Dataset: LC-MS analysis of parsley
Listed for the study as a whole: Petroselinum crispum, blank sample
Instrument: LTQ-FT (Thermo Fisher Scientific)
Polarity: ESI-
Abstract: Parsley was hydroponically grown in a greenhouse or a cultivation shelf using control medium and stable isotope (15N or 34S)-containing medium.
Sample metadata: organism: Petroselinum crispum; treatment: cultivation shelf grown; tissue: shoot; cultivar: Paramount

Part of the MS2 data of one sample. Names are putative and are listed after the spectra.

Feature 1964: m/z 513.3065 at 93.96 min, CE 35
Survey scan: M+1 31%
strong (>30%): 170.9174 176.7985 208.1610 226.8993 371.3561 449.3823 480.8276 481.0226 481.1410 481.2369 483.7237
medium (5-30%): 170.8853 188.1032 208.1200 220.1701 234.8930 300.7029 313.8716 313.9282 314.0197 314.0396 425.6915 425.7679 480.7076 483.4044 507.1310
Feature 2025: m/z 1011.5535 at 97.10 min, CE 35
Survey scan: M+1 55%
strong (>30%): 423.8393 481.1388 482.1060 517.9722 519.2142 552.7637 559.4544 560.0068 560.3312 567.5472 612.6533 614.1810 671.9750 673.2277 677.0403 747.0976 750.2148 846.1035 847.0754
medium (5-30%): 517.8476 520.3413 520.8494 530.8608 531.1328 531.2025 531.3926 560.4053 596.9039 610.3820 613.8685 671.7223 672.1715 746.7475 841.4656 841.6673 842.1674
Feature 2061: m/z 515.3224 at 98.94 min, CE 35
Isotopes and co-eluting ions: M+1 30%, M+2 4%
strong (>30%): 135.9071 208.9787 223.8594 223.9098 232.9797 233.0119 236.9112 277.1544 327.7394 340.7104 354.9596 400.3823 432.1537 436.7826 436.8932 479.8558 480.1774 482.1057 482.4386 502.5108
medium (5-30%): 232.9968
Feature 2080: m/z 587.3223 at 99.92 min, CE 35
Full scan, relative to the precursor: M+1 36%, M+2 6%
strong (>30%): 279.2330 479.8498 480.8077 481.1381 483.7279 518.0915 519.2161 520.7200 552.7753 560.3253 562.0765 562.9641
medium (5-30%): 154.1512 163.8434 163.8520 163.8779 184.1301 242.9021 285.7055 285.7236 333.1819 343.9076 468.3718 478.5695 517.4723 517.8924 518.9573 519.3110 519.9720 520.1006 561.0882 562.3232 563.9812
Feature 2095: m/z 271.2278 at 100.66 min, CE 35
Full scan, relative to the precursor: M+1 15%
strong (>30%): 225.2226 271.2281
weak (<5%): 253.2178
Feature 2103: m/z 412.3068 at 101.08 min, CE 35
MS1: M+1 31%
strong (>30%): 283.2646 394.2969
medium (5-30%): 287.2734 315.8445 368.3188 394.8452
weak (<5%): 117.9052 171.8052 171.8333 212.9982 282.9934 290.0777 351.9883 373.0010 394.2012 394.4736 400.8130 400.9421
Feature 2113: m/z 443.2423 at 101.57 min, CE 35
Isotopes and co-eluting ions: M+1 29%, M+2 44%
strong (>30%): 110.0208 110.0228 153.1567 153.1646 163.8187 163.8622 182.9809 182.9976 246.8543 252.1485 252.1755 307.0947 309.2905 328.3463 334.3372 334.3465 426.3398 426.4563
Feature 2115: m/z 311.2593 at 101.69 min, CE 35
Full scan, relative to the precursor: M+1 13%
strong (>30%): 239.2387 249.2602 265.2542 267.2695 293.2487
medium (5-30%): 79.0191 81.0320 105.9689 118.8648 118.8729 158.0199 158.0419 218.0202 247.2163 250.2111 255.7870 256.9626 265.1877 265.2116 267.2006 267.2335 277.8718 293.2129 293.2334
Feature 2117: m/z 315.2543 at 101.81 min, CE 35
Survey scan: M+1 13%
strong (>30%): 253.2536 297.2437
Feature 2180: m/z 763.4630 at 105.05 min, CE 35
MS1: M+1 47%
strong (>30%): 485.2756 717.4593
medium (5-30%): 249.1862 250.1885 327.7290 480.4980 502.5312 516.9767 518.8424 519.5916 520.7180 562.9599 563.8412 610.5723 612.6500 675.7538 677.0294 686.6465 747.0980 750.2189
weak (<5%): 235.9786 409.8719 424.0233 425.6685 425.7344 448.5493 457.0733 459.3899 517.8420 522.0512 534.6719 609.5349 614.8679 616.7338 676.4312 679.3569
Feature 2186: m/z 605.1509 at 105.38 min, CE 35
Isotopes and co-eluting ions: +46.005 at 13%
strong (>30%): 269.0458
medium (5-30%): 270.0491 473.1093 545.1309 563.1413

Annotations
1964 (513.3065): Unknown.
2025 (1011.5535): No confident match or formula.
2061 (515.3224): Not annotated.
2080 (587.3223): Unassigned.
2095 (271.2278): Ion formula C16H31O3-; adduct and structure open. Likely class: Fatty Acyls. Estimated probability 1.00.
Assigned peaks: 225.2226: C15H29O- (CH2O2 lost); 271.2281: C16H31O3- (precursor)
2103 (412.3068): Ion formula C23H42NO5-; adduct and structure open. Estimated probability 0.91.
Chance of each structure for C23H43NO5 [M-H]-: Glu-C18:0, CCCCCCCCCCCCCCCCCC(=O)NC(CCC(=O)O)C(=O)O: 0.31; 4-amino-5-octadecanoyloxy-5-oxopentanoic acid, CCCCCCCCCCCCCCCCCC(=O)OC(=O)C(N)CCC(=O)O: 0.05; something else: 0.64
Assigned peaks: 283.2646: C18H35O2-; 287.2734: C21H35-; 368.3188: C22H42NO3- (CO2 lost); 394.2969: C23H40NO4- (H2O lost)
2113 (443.2423): Unassigned.
2115 (311.2593): Ion formula C19H35O3-; adduct and structure open.
Assigned peaks: 79.0191: C5H3O-; 239.2387: C16H31O- (C3H4O2 lost); 265.2542: C18H33O- (CH2O2 lost); 267.2335: C17H31O2- (C2H4O lost); 267.2695: C18H35O- (CO2 lost); 293.2487: C19H33O2- (H2O lost)
2117 (315.2543): Ion formula C18H35O4-; adduct and structure open.
Chance of each structure for C18H36O4 [M-H]-: 9,18-dihydroxyoctadecanoic acid, O=C(O)CCCCCCCC(O)CCCCCCCCCO: 0.06; 9,10-Dihydroxystearic acid, CCCCCCCCC(O)C(O)CCCCCCCC(=O)O: 0.05; 10,18-dihydroxyoctadecanoic acid, O=C(O)CCCCCCCCC(O)CCCCCCCCO: 0.04; something else: 0.85
Assigned peaks: 253.2536: C17H33O- (CH2O3 lost); 297.2437: C18H33O3- (H2O lost)
2180 (763.4630): Ion formula C42H67O12-; adduct and structure open. Estimated probability 0.96.
Assigned peaks: 249.1862: C16H25O2-; 485.2756: C25H41O9-; 717.4593: C41H65O10- (CH2O2 lost)
2186 (605.1509): Ion C28H29O15-, likely [M-H]- of C28H30O15; structure open. Estimated probability 0.99.
Assigned peaks: 269.0458: C15H9O5-; 473.1093: C23H21O11-; 545.1309: C26H25O13- (C2H4O2 lost); 563.1413: C26H27O14- (C2H2O lost)
